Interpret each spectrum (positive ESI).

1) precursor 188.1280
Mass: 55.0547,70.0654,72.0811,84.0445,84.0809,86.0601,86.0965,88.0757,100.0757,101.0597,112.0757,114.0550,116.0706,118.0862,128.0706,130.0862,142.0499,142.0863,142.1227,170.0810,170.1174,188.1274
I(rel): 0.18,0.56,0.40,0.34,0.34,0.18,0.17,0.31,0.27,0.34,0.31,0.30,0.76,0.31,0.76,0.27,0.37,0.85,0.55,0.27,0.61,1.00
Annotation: Ion C9H18NO3+, likely [M+H]+ of C9H17NO3; structure open. It comes off at 23 s.
Peaks: 55.0547: C4H7+; 70.0654: C4H8N+; 72.0811: C4H10N+; 84.0445: C4H6NO+; 84.0809: C5H10N+; 86.0601: C4H8NO+; 86.0965: C5H12N+; 88.0757: C4H10NO+; 100.0757: C5H10NO+; 101.0597: C5H9O2+; 112.0757: C6H10NO+; 114.0550: C5H8NO2+; 116.0706: C5H10NO2+; 118.0862: C5H12NO2+; 128.0706: C6H10NO2+; 130.0862: C6H12NO2+; 142.0863: C7H12NO2+; 142.1227: C8H16NO+; 170.1174: C9H16NO2+; 188.1274: C9H18NO3+ precursor

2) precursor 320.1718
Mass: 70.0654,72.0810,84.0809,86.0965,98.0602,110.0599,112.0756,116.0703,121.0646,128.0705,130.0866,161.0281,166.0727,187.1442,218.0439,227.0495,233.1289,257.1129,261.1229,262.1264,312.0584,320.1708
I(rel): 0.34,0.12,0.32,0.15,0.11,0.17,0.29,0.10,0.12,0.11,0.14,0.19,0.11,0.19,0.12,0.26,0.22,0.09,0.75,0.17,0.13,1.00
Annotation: Best formula C15H21N5O3 as [M+H]+; not identified further. It comes off at 27 s.
Peaks: 70.0654: C4H8N+; 72.0810: C4H10N+; 84.0809: C5H10N+; 86.0965: C5H12N+; 98.0602: C5H8NO+; 110.0599: C6H8NO+; 112.0756: C6H10NO+; 116.0703: C5H10NO2+; 121.0646: C8H9O+; 128.0705: C6H10NO2+; 130.0866: C6H12NO2+; 166.0727: C6H8N5O+; 187.1442: C9H19N2O2+; 218.0439: C9H6N4O3+•; 233.1289: C13H17N2O2+; 261.1229: C14H17N2O3+; 320.1708: C15H22N5O3+ precursor

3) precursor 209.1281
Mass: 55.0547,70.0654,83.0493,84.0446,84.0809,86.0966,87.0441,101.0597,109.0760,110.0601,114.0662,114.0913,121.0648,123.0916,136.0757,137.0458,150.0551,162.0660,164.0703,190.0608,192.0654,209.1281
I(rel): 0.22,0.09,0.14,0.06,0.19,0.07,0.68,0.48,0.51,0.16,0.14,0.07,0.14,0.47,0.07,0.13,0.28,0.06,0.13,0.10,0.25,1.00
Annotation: Composition C11H17N2O2+; not identified further. It comes off at 25 s.
Peaks: 55.0547: C4H7+; 70.0654: C4H8N+; 83.0493: C5H7O+; 84.0446: C4H6NO+; 84.0809: C5H10N+; 86.0966: C5H12N+; 87.0441: C4H7O2+; 101.0597: C5H9O2+; 109.0760: C6H9N2+; 110.0601: C6H8NO+; 114.0913: C6H12NO+; 121.0648: C8H9O+; 123.0916: C7H11N2+; 136.0757: C8H10NO+; 150.0551: C8H8NO2+; 164.0703: C9H10NO2+; 209.1281: C11H17N2O2+ precursor

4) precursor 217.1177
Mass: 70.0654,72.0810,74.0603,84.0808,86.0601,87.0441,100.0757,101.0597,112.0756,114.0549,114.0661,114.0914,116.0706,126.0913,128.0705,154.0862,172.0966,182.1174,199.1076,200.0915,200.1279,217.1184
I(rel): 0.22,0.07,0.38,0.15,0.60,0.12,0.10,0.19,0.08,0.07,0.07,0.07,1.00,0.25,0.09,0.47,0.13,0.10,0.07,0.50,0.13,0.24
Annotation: Ion C9H17N2O4+, likely [M+H]+ of C9H16N2O4; structure open. Likely class: Carboxylic acids and derivatives. It comes off at 23 s.
Peaks: 70.0654: C4H8N+; 72.0810: C4H10N+; 74.0603: C3H8NO+; 84.0808: C5H10N+; 86.0601: C4H8NO+; 87.0441: C4H7O2+; 100.0757: C5H10NO+; 101.0597: C5H9O2+; 112.0756: C6H10NO+; 114.0549: C5H8NO2+; 114.0914: C6H12NO+; 116.0706: C5H10NO2+; 126.0913: C7H12NO+; 128.0705: C6H10NO2+; 154.0862: C8H12NO2+; 172.0966: C8H14NO3+; 199.1076: C9H15N2O3+; 200.0915: C9H14NO4+; 217.1184: C9H17N2O4+ precursor
Chance of each structure for C9H16N2O4 [M+H]+: H-thr-pro-oh, CC(O)C(N)C(=O)N1CCCC1C(=O)O: 0.45; other: 0.55

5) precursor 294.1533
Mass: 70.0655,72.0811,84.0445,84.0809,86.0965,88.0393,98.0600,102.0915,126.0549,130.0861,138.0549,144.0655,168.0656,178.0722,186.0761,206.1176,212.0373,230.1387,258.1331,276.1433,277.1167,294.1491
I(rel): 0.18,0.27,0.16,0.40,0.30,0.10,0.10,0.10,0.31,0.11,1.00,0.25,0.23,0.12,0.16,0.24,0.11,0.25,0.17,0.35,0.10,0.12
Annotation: Ion C12H24NO7+, likely [M+H]+ of C12H23NO7; structure open. It comes off at 27 s.
Peaks: 70.0655: C4H8N+; 72.0811: C4H10N+; 84.0445: C4H6NO+; 84.0809: C5H10N+; 86.0965: C5H12N+; 88.0393: C3H6NO2+; 98.0600: C5H8NO+; 102.0915: C5H12NO+; 126.0549: C6H8NO2+; 130.0861: C6H12NO2+; 138.0549: C7H8NO2+; 144.0655: C6H10NO3+; 230.1387: C11H20NO4+; 258.1331: C12H20NO5+; 276.1433: C12H22NO6+

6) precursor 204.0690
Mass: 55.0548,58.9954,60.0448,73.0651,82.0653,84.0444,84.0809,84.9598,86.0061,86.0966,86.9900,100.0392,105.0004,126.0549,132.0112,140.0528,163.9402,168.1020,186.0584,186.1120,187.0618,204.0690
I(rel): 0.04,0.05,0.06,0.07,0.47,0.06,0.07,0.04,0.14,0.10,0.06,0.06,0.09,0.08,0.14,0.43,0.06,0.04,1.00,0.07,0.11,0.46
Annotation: Composition C8H14NO3S+; not identified further. Likely class: Carboxylic acids and derivatives. It comes off at 47 s.
Peaks: 55.0548: C4H7+; 58.9954: C2H3S+; 60.0448: C2H6NO+; 73.0651: C4H9O+; 82.0653: C5H8N+; 84.0444: C4H6NO+; 84.0809: C5H10N+; 86.0061: C3H4NS+; 86.0966: C5H12N+; 86.9900: C3H3OS+; 100.0392: C4H6NO2+; 105.0004: C3H5O2S+; 126.0549: C6H8NO2+; 132.0112: C4H6NO2S+; 140.0528: C7H10NS+; 186.0584: C8H12NO2S+; 204.0690: C8H14NO3S+ precursor

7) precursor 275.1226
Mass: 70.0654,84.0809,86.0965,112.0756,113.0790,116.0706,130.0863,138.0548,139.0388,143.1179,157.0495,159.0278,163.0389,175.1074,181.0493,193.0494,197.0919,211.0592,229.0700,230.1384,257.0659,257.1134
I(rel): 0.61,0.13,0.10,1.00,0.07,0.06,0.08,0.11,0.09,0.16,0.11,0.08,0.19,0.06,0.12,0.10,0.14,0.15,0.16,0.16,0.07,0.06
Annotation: Ion C11H19N2O6+, likely [M+H]+ of C11H18N2O6; structure open. Likely class: Carboxylic acids and derivatives. It comes off at 28 s.
Peaks: 70.0654: C4H8N+; 84.0809: C5H10N+; 86.0965: C5H12N+; 112.0756: C6H10NO+; 116.0706: C5H10NO2+; 130.0863: C6H12NO2+; 138.0548: C7H8NO2+; 139.0388: C7H7O3+; 143.1179: C7H15N2O+; 157.0495: C7H9O4+; 163.0389: C9H7O3+; 175.1074: C7H15N2O3+; 181.0493: C9H9O4+; 193.0494: C10H9O4+; 197.0919: C9H13N2O3+; 211.0592: C10H11O5+; 229.0700: C10H13O6+; 257.1134: C11H17N2O5+
Chance of each structure for C11H18N2O6 [M+H]+: CC(=O)NCCCC(NC(=O)CCC(=O)O)C(=O)O (in silico): 0.11; CC(=O)NC(CCCNC(=O)CCC(=O)O)C(=O)O (in silico): 0.06; other: 0.83

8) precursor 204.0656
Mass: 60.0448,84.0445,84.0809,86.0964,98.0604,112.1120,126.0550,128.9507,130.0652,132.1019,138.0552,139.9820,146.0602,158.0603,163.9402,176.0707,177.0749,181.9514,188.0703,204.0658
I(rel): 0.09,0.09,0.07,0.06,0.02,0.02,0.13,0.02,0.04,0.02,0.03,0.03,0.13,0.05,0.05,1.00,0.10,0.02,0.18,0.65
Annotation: Ion C11H10NO3+, likely [M+H]+ of C11H9NO3; structure open. It comes off at 67 s.
Peaks: 84.0445: C4H6NO+; 130.0652: C9H8N+; 146.0602: C9H8NO+; 158.0603: C10H8NO+; 176.0707: C10H10NO2+; 204.0658: C11H10NO3+ precursor

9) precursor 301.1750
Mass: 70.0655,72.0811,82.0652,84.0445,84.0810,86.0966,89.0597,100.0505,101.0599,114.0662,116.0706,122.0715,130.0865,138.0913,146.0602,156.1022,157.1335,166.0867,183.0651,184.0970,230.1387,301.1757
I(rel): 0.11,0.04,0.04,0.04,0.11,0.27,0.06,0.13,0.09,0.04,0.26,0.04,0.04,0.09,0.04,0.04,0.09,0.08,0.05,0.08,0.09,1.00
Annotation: Ion C14H25N2O5+, likely [M+H]+ of C14H24N2O5; structure open. Likely class: Carboxylic acids and derivatives. It comes off at 97 s.
Peaks: 70.0655: C4H8N+; 72.0811: C4H10N+; 82.0652: C5H8N+; 84.0445: C4H6NO+; 84.0810: C5H10N+; 86.0966: C5H12N+; 89.0597: C4H9O2+; 101.0599: C5H9O2+; 116.0706: C5H10NO2+; 130.0865: C6H12NO2+; 138.0913: C8H12NO+; 146.0602: C9H8NO+; 156.1022: C8H14NO2+; 157.1335: C8H17N2O+; 166.0867: C9H12NO2+; 183.0651: C9H11O4+; 184.0970: C9H14NO3+; 230.1387: C11H20NO4+; 301.1757: C14H25N2O5+ precursor

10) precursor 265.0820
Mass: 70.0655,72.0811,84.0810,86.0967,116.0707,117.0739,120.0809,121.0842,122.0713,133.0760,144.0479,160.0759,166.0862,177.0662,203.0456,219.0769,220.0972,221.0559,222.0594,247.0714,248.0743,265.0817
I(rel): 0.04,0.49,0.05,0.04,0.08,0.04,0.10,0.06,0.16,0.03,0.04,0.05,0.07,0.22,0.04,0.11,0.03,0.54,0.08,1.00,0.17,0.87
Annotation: Composition C12H13N2O5+; not identified further. It comes off at 100 s.
Peaks: 70.0655: C4H8N+; 120.0809: C8H10N+; 160.0759: C10H10NO+; 166.0862: C9H12NO2+; 177.0662: C9H9N2O2+; 219.0769: C11H11N2O3+; 221.0559: C10H9N2O4+; 247.0714: C12H11N2O4+; 265.0817: C12H13N2O5+ precursor

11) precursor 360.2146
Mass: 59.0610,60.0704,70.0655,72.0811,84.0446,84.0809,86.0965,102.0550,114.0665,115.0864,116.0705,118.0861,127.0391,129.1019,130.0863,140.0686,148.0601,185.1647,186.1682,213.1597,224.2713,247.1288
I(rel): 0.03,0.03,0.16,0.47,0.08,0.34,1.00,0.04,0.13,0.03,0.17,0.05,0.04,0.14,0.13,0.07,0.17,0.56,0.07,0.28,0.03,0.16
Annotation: Ion C16H30N3O6+, likely [M+H]+ of C16H29N3O6; structure open. It comes off at 44 s.
Peaks: 70.0655: C4H8N+; 72.0811: C4H10N+; 84.0446: C4H6NO+; 84.0809: C5H10N+; 86.0965: C5H12N+; 102.0550: C4H8NO2+; 114.0665: C4H8N3O+; 116.0705: C5H10NO2+; 118.0861: C5H12NO2+; 129.1019: C6H13N2O+; 130.0863: C6H12NO2+; 148.0601: C5H10NO4+; 185.1647: C10H21N2O+; 213.1597: C11H21N2O2+; 247.1288: C10H19N2O5+
Chance of each structure for C16H29N3O6 [M+H]+: Leu-Val-Glu, CC(C)CC(N)C(=O)NC(C(=O)NC(CCC(=O)O)C(=O)O)C(C)C: 0.07; Val-Leu-Glu, CC(C)CC(NC(=O)C(N)C(C)C)C(=O)NC(CCC(=O)O)C(=O)O: 0.06; other: 0.87

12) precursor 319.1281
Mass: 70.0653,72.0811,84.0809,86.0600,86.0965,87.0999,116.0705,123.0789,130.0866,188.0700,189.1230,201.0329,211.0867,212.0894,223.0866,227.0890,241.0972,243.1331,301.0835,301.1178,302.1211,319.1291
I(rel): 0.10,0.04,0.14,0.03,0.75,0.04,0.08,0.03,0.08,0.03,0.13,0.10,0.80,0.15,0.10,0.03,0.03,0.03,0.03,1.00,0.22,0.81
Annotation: Ion C16H19N2O5+, likely [M+H]+ of C16H18N2O5; structure open. It comes off at 43 s.
Peaks: 70.0653: C4H8N+; 72.0811: C4H10N+; 84.0809: C5H10N+; 86.0965: C5H12N+; 116.0705: C5H10NO2+; 130.0866: C6H12NO2+; 211.0867: C13H11N2O+; 223.0866: C14H11N2O+; 301.1178: C16H17N2O4+; 319.1291: C16H19N2O5+ precursor
Chance of each structure for C16H18N2O5 [M+H]+: 1-(9H-pyrido[3,4-b]indol-1-yl)pentane-1,2,3,4,5-pentol, OCC(O)C(O)C(O)C(O)c1nccc2c1[nH]c1ccccc12 (in silico): 0.11; OCc1cc2c([nH]c3ccccc32)c(C(O)C(O)C(O)CO)n1: 0.06; 1-(1H-perimidin-2-yl)pentane-1,2,3,4,5-pentol, OCC(O)C(O)C(O)C(O)C1=Nc2cccc3cccc(c23)N1: 0.04; other: 0.79

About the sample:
Species: Mus musculus
Mass spectrometer: Q Exactive
Study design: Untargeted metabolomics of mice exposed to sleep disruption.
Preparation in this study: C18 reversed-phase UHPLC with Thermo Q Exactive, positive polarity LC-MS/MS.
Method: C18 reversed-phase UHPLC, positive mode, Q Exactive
Strain: C57BL/6N
Treatment: sleep disruption (group not specified)
Study: ONR MouseStudy
